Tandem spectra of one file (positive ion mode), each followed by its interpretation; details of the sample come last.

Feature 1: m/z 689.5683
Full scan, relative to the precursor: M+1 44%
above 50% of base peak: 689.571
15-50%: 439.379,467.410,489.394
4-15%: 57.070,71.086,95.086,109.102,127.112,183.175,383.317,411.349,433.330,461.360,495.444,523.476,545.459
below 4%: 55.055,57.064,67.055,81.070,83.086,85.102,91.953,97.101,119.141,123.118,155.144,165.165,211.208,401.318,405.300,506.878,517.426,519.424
C41H78NaO6+; most likely C41H78O6 as [M+Na]+. No structure assigned. RT 1072 s. Energy setting: 27.5.
Peak assignments: 55.055 C4H7+; 57.070 C4H9+; 67.055 C5H7+; 71.086 C5H11+; 81.070 C6H9+; 83.086 C6H11+; 85.102 C6H13+; 95.086 C7H11+; 97.101 C7H13+; 109.102 C8H13+; 123.118 C9H15+; 127.112 C8H15O+; 155.144 C10H19O+; 165.165 C12H21+; 183.175 C12H23O+; 211.208 C14H27O+; 405.300 C23H42NaO4+; 411.349 C25H47O4+; 433.330 C25H46NaO4+; 461.360 C27H50NaO4+; 489.394 C29H54NaO4+; 517.426 C31H58NaO4+; 523.476 C33H63O4+; 545.459 C33H62NaO4+; 689.571 C41H78NaO6+ (precursor)

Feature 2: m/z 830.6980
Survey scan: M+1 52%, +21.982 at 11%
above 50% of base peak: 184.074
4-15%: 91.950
[M+H]+ of PC O-40:1, C48H96NO7P (rule-based lipid annotation). RT 1074 s. Energy setting: 27.5.
Peak assignments: 184.074 C5H15NO4P+

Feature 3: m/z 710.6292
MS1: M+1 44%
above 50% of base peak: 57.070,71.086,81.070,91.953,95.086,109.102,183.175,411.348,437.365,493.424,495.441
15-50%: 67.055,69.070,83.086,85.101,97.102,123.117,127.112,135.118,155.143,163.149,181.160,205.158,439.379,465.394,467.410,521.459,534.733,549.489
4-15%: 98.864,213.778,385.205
Lipid: TG 40:1 (C43H80O6, [M+NH4]+). RT 1075 s. Energy setting: 27.5.
Peak assignments: 57.070 C4H9+; 67.055 C5H7+; 69.070 C5H9+; 71.086 C5H11+; 81.070 C6H9+; 83.086 C6H11+; 85.101 C6H13+; 95.086 C7H11+; 97.102 C7H13+; 109.102 C8H13+; 123.117 C9H15+; 127.112 C8H15O+; 135.118 C10H15+; 155.143 C10H19O+; 163.149 C12H19+; 181.160 C12H21O+; 183.175 C12H23O+; 205.158 C14H21O+; 411.348 C25H47O4+; 437.365 C27H49O4+; 439.379 C27H51O4+; 465.394 C29H53O4+; 467.410 C29H55O4+; 493.424 C31H57O4+; 495.441 C31H59O4+; 521.459 C33H61O4+; 549.489 C35H65O4+

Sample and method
Acquired on: Thermo Q Exactive Orbitrap
Run type: pooled QC
Run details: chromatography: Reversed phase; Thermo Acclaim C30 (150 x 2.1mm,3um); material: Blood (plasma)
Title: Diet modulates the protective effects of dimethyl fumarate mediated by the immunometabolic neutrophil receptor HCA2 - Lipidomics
